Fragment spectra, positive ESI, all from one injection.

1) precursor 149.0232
76.9872	1
79.0545	1
91.0543	1
93.0337	1	C6H5O+ (C2O2 lost)
93.0700	2
94.0649	1
98.0356	1
105.0335	4	C7H5O+ (CO2 lost)
107.0855	1
111.0439	1
121.0284	20	C7H5O2+ (CO lost)
121.0646	4
121.0759	2
121.1007	1
126.0546	1
131.0492	1
149.0233	100	C8H5O3+ precursor
Annotation: Ion formula C8H5O3+; adduct and structure open. (p = 1.00). RT 3.6 min.

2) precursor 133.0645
79.0544	18	C6H7+ (C3H2O lost)
89.0022	2
95.0492	1
103.0543	6	C8H7+ (CH2O lost)
105.0700	50	C8H9+ (CO lost)
123.0805	23
133.0649	100	C9H9O+ precursor
Annotation: Ion formula C9H9O+; adduct and structure open. (p = 1.00). RT 4.8 min.

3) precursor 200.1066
88.9683	1
91.0542	5	C7H7+
94.0650	2	C6H8N+
96.0442	2	C5H6NO+
102.0915	1
105.0698	4	C8H9+ (C5H5NO lost)
122.0599	21	C7H8NO+ (C6H6 lost)
128.9506	5
129.0698	1	C10H9+ (C3H5NO lost)
135.9454	2
140.0705	11
141.0338	4
141.0698	1	C11H9+ (C2H5NO lost)
144.0809	1	C10H10N+ (C3H4O lost)
146.0961	3	C10H12N+ (C3H2O lost)
146.9610	3
147.1040	6	C10H13N+•
153.9558	1
154.0417	7	C11H6O+•
155.0852	3	C12H11+ (CH3NO lost)
158.0367	2
158.0964	5	C11H12N+ (C2H2O lost)
167.0729	1
172.1121	6	C12H14N+ (CO lost)
173.1074	1
182.0961	3	C13H12N+ (H2O lost)
198.0684	2
200.1067	100	C13H14NO+ precursor
Annotation: Ion formula C13H14NO+; adduct and structure open. (p = 0.99). RT 3.6 min.

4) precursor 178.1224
80.0496	1	C5H6N+ (C6H10O lost)
88.0214	6
91.0541	5	C7H7+ (C4H9NO lost)
94.0649	2	C6H8N+ (C5H8O lost)
105.0696	2	C8H9+ (C3H7NO lost)
108.0805	2	C7H10N+ (C4H6O lost)
109.0646	1	C7H9O+ (C4H7N lost)
119.0491	16	C8H7O+ (C3H9N lost)
119.0856	1	C9H11+ (C2H5NO lost)
120.0807	1	C8H10N+ (C3H6O lost)
122.0600	4	C7H8NO+ (C4H8 lost)
122.0968	3	C8H12N+ (C3H4O lost)
132.0808	1	C9H10N+ (C2H6O lost)
133.0644	1	C9H9O+ (C2H7N lost)
133.1008	2	C10H13+ (CH3NO lost)
134.0964	1	C9H12N+ (C2H4O lost)
135.1043	2	C9H13N+•
136.0758	7	C8H10NO+ (C3H6 lost)
136.1120	14	C9H14N+ (C2H2O lost)
137.0705	1
140.0707	1
149.0840	1
150.0912	2	C9H12NO+ (C2H4 lost)
150.1276	6	C10H16N+ (CO lost)
160.0753	2
160.1120	2	C11H14N+ (H2O lost)
161.0953	1	C11H13O+ (NH3 lost)
178.1224	100	C11H16NO+ precursor
Annotation: Ion formula C11H16NO+; adduct and structure open. (p = 0.99). RT 3.7 min.

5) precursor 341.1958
83.0492	9	C5H7O+
101.0597	11	C5H9O2+
107.0491	38	C7H7O+
119.0702	7	C5H11O3+
149.0598	38	C9H9O2+
159.0802	2
161.0813	4
163.1117	24	C11H15O+
267.1225	100	C14H19O5+ (C4H10O lost)
285.1333	6	C14H21O6+ (C4H8 lost)
323.1848	18	C18H27O5+ (H2O lost)
Annotation: Ion formula C18H29O6+; adduct and structure open. Class: Benzene and substituted derivatives. (p = 1.00). RT 4.3 min.

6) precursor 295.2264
80.9481	5
81.0701	11	C6H9+
93.0702	8	C7H9+
95.0857	14	C7H11+
97.0649	5	C6H9O+
105.0702	5	C8H9+
107.0856	9	C8H11+
109.1013	10	C8H13+
119.0856	5	C9H11+
121.1013	7	C9H13+
123.0804	6	C8H11O+
123.1167	6	C9H15+
133.1011	6	C10H13+
135.1171	10	C10H15+
137.0966	5	C9H13O+
147.1171	6	C11H15+
151.1120	5	C10H15O+
161.1330	4	C12H17+
165.1276	7	C11H17O+
179.1427	4	C12H19O+
231.2110	12	C17H27+ (CH2O2 + H2O lost)
232.0755	5
241.1954	5	C18H25+ (3 H2O lost)
249.2215	24	C17H29O+ (CH2O2 lost)
259.2071	5
267.2315	5	C17H31O2+ (CO lost)
277.2162	100	C18H29O2+ (H2O lost)
295.2266	21	C18H31O3+ precursor
Annotation: C18H31O3+; most likely C18H30O3 as [M+H]+. No structure assigned. (p = 0.88). RT 4.9 min.
Chance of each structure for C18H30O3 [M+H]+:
- 13-(3-oxocyclopenten-1-yl)tridecanoic acid, O=C(O)CCCCCCCCCCCCC1=CC(=O)CC1, p=0.08
- CCCCCC1=C(CCCCCCCC(=O)O)CCC1=O (in silico), p=0.04
- 8-((1R,5S)-2-oxo-5-pentylcyclopent-3-en-1-yl)octanoic acid, CCCCCC1C=CC(=O)C1CCCCCCCC(=O)O, p=0.04
- something else, p=0.84

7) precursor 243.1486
80.0497	1	C5H6N+
81.0700	1	C6H9+
86.0964	2	C5H12N+
91.0544	2	C7H7+
94.0287	1	C5H4NO+
94.0652	3	C6H8N+
100.0755	2	C5H10NO+
105.0697	3	C8H9+
109.1015	1	C8H13+
123.0549	1	C6H7N2O+
144.0806	2	C10H10N+ (C5H9NO lost)
148.0753	2	C9H10NO+ (C6H9N lost)
158.0964	1	C11H12N+ (C4H7NO lost)
162.0909	1	C10H12NO+ (C5H7N lost)
165.1024	7	C9H13N2O+ (C6H6 lost)
176.1066	2	C11H14NO+ (C4H5N lost)
184.1113	3	C13H14N+ (C2H5NO lost)
187.0865	3	C11H11N2O+ (C4H8 lost)
187.1229	2	C12H15N2+ (C3H4O lost)
198.1275	4	C14H16N+ (CH3NO lost)
200.0943	2	C12H12N2O+•
200.1434	2	C14H18N+ (HNCO lost)
201.1019	4	C12H13N2O+ (C3H6 lost)
202.1228	1	C13H16NO+ (C2H3N lost)
215.1541	2	C14H19N2+ (CO lost)
216.1390	1	C14H18NO+ (HCN lost)
226.1228	6	C15H16NO+ (NH3 lost)
243.1491	100	C15H19N2O+ precursor
Annotation: Ion formula C15H19N2O+; adduct and structure open. (p = 0.99). RT 3.6 min.

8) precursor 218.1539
86.0965	100	C5H12N+
91.0542	3
105.0699	45	C8H9+
162.0912	2
218.1533	31	C14H20NO+ precursor
Annotation: C14H20NO+; most likely C14H19NO as [M+H]+. No structure assigned. (p = 0.78). RT 4.3 min.

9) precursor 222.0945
119.0492	1
146.0599	2	C9H8NO+ (C3H8S lost)
147.0678	7	C9H9NO+•
174.0913	5	C11H12NO+ (CH4S lost)
178.1231	1
179.0399	33	C9H9NOS+•
180.0477	15	C9H10NOS+ (C3H6 lost)
189.1148	9	C12H15NO+•
206.0641	1
207.0711	1
222.0946	100	C12H16NOS+ precursor
Annotation: C12H16NOS+; most likely C12H15NOS as [M+H]+. No structure assigned. (p = 0.98). RT 3.7 min.

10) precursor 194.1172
81.0697	1
93.0698	1
95.0855	2	C7H11+ (C4H5NO2 lost)
98.0599	2	C5H8NO+ (C6H8O lost)
107.0492	3	C7H7O+ (C4H9NO lost)
107.0855	1
109.1012	1
110.0598	2	C6H8NO+ (C5H8O lost)
112.0757	1
121.1010	2
124.0760	5	C7H10NO+ (C4H6O lost)
126.0910	1
135.0440	45	C8H7O2+ (C3H9N lost)
135.1169	2
138.0913	7	C8H12NO+ (C3H4O lost)
148.1115	1
149.0593	1
152.1072	2
176.1076	2
194.1173	100	C11H16NO2+ precursor
Annotation: C11H16NO2+; most likely C11H15NO2 as [M+H]+. No structure assigned. (p = 0.73). RT 3.6 min.

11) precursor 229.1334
80.0496	25	C5H6N+
91.0541	4	C7H7+
94.0649	2	C6H8N+
95.0853	2	C7H11+
105.0698	16	C8H9+
109.1011	1	C8H13+
120.0807	6	C8H10N+
127.0210	2
134.0960	3	C9H12N+ (C5H5NO lost)
148.0756	2	C9H10NO+ (C5H7N lost)
151.0866	2	C8H11N2O+ (C6H6 lost)
162.0917	4	C10H12NO+ (C4H5N lost)
170.0968	3	C12H12N+ (C2H5NO lost)
181.0972	1
184.1123	6	C13H14N+ (CH3NO lost)
186.1280	2	C13H16N+ (HNCO lost)
187.0865	2	C11H11N2O+ (C3H6 lost)
187.1230	2	C12H15N2+ (C2H2O lost)
188.1070	2	C12H14NO+ (C2H3N lost)
197.0632	2
200.0939	2
201.1016	1	C12H13N2O+ (C2H4 lost)
201.1392	5	C13H17N2+ (CO lost)
202.1219	2	C13H16NO+ (HCN lost)
211.1231	3	C14H15N2+ (H2O lost)
212.1067	3	C14H14NO+ (NH3 lost)
214.1092	2
229.1335	100	C14H17N2O+ precursor
Annotation: Ion formula C14H17N2O+; adduct and structure open. (p = 0.99). RT 3.6 min.

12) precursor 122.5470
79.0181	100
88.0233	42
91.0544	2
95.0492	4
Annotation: Not annotated. RT 4.3 min.

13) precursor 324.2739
85.9014	11
95.0491	15	C6H7O+
115.1117	79	C7H15O+
117.0912	20	C6H13O2+
122.0969	17
135.0805	12	C9H11O+
145.0865	14	C7H13O3+
173.1536	100	C10H21O2+
307.2478	32	C16H35O5+ (NH3 lost)
Annotation: C16H38NO5+; most likely C16H34O5 as [M+NH4]+. No structure assigned. Class: Organooxygen compounds. (p = 0.95). RT 4.2 min.
Chance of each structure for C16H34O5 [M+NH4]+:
- CCCCOCC(C)OCC(C)OCC(C)OCC(C)O, p=0.45
- 3-[3-[3-(3-butoxypropoxy)propoxy]propoxy]propan-1-ol, CCCCOCCCOCCCOCCCOCCCO, p=0.16
- 2-[2-[2-(2-butoxypropoxy)propoxy]propoxy]propan-1-ol, CCCCOC(C)COC(C)COC(C)COC(C)CO, p=0.04
- something else, p=0.35

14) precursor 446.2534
83.0493	2
91.0544	3
107.0855	9	C8H11+
119.0855	100	C9H11+
129.0544	4
131.0703	2
133.0648	31	C9H9O+
133.1010	5	C10H13+
135.0804	32	C9H11O+
147.0654	3
151.0751	2
263.1281	5	C15H19O4+
281.1384	5	C15H21O5+
415.2118	3
Annotation: Ion formula C25H36NO6+; adduct and structure open. (p = 1.00). RT 4.7 min.

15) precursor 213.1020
88.0757	6
91.0550	2
96.0443	21	C5H6NO+
124.0393	25
195.0916	100	C13H11N2+ (H2O lost)
213.1021	71	C13H13N2O+ precursor
Annotation: C13H13N2O+; most likely C13H12N2O as [M+H]+. No structure assigned. (p = 1.00). RT 4.0 min.

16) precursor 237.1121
83.0479	4
109.0285	3
111.0428	21
125.0598	5	C7H9O2+
135.0442	3
149.0965	2
153.0547	24	C8H9O3+ (C5H8O lost)
163.0393	2
163.1118	4
181.0497	10	C9H9O4+ (C4H8 lost)
181.1224	11	C11H17O2+ (C2O2 lost)
191.1067	21	C12H15O2+ (CH2O2 lost)
195.1018	3
209.1174	100	C12H17O3+ (CO lost)
219.1018	4	C13H15O3+ (H2O lost)
237.1127	15	C13H17O4+ precursor
Annotation: Ion formula C13H17O4+; adduct and structure open. (p = 0.99). RT 4.9 min.

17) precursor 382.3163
86.0966	10
97.1010	2
101.0962	8	C6H13O+
115.1118	60	C7H15O+
117.0910	38	C6H13O2+
173.1537	100	C10H21O2+
175.1330	7	C9H19O3+
231.1965	7
233.1724	2
251.1850	3
365.2899	27	C19H41O6+ (NH3 lost)
Annotation: C19H44NO6+; most likely C19H40O6 as [M+NH4]+. No structure assigned. Class: Organooxygen compounds. (p = 0.99). RT 4.6 min.
Chance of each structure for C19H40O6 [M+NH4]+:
- 5,8,11,14-tetramethyl-4,7,10,13,16-pentaoxaicosan-2-ol, CCCCOCC(C)OCC(C)OCC(C)OCC(C)OCC(C)O, p=0.47
- CCCCOC(C)COC(C)COC(C)COC(C)COC(C)CO, p=0.11
- CC(C)COC(C)COC(C)COC(C)COC(C)COC(C)CO, p=0.09
- something else, p=0.33

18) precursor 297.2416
79.0544	7	C6H7+
81.0700	41	C6H9+
83.0857	14	C6H11+
85.0649	12	C5H9O+
93.0699	15	C7H9+
95.0855	58	C7H11+
97.0648	7	C6H9O+
97.1012	9	C7H13+
107.0856	16	C8H11+
109.1012	37	C8H13+
119.0857	7	C9H11+
121.1012	19	C9H13+
123.1168	16	C9H15+
133.1012	8	C10H13+
135.1168	17	C10H15+
137.1324	6	C10H17+
147.1168	11	C11H15+
149.1326	14	C11H17+
161.1324	13	C12H17+
173.1323	8
175.1483	7
179.1429	7	C12H19O+
193.1588	8	C13H21O+
207.1744	9	C14H23O+ (C4H10O2 lost)
243.2108	12	C18H27+ (3 H2O lost)
261.2213	34	C18H29O+ (2 H2O lost)
279.2317	100	C18H31O2+ (H2O lost)
297.2415	12	C18H33O3+ precursor
Annotation: Ion formula C18H33O3+; adduct and structure open. (p = 1.00). RT 4.5 min.

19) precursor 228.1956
81.0700	44	C6H9+
83.0857	37	C6H11+
85.0646	6	C5H9O+
91.0542	15	C7H7+
93.0698	13	C7H9+
95.0855	100	C7H11+
97.0647	10	C6H9O+
97.1012	32	C7H13+
105.0700	18	C8H9+
107.0855	7	C8H11+
109.1012	67	C8H13+
111.0805	14	C7H11O+
119.0856	23	C9H11+
121.1010	7	C9H13+
123.1169	8	C9H15+
133.1012	30	C10H13+ (C3H13NO2 lost)
135.1172	9	C10H15+ (C3H11NO2 lost)
137.0833	6
137.0959	9
147.1165	12	C11H15+ (C2H11NO2 lost)
149.1322	7	C11H17+ (C2H9NO2 lost)
151.1482	12	C11H19+ (C2H7NO2 lost)
175.1481	79	C13H19+ (2 H2O + NH3 lost)
193.1587	30	C13H21O+ (H2O + NH3 lost)
210.1282	19
210.1849	5	C13H24NO+ (H2O lost)
211.1690	10	C13H23O2+ (NH3 lost)
228.1962	14	C13H26NO2+ precursor
Annotation: Ion formula C13H26NO2+; adduct and structure open. (p = 1.00). RT 3.7 min.

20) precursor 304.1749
113.0597	100	C6H9O2+
261.0553	10
Annotation: Ion formula C14H26NO6+; adduct and structure open. Class: Carboxylic acids and derivatives. (p = 0.95). RT 4.0 min.

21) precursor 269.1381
80.9479	2
81.0700	4
95.0855	5	C7H11+
107.0855	2
109.1013	4
111.0442	8	C6H7O2+
115.0392	5	C5H7O3+
121.1010	2
125.0599	2
153.0548	12	C8H9O3+
163.1115	3
181.0493	6	C9H9O4+ (C5H12O lost)
181.1226	4
191.1065	7	C12H15O2+ (C2H6O3 lost)
209.1173	100	C12H17O3+ (C2H4O2 lost)
219.1012	3
237.1122	46	C13H17O4+ (CH4O lost)
251.2006	8
269.1369	5	C14H21O5+ precursor
Annotation: C14H21O5+; most likely C14H20O5 as [M+H]+. No structure assigned. (p = 0.97). RT 4.9 min.
Chance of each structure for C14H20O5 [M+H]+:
- methyl 5-(4,4-dimethyl-2,6-dioxocyclohexyl)-5-oxopentanoate, COC(=O)CCCC(=O)C1C(=O)CC(C)(C)CC1=O, p=0.18
- COC(=O)CC1CCOC(=O)C12CC(C)(C)CC2=O, p=0.12
- COC(=O)CCC(O)=C1C(=O)CC(C)(C)C(C)C1=O (in silico), p=0.04
- something else, p=0.66

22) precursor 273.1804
81.0700	3
91.0541	4	C7H7+
94.0653	5	C6H8N+
95.0856	6	C7H11+
108.0806	4
109.1011	21	C8H13+
119.0854	6	C9H11+
120.0806	4	C8H10N+
134.0963	4	C9H12N+
136.1120	76	C9H14N+
154.1225	8	C9H16NO+
196.1330	100	C11H18NO2+ (C2H7NO2 lost)
214.1437	17	C11H20NO3+ (C2H5NO lost)
231.1497	3
255.1132	4
255.1477	5
Annotation: C13H25N2O4+; most likely C13H21NO4 as [M+NH4]+. No structure assigned. (p = 0.96). RT 3.6 min.

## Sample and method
Source: Homo sapiens
MS platform: Q Exactive
Material: tooth powder
Extract: methanol-water (1:1)
Clinical group: no disease reported
Method: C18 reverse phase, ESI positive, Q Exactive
Study: phase2 1000 teeth
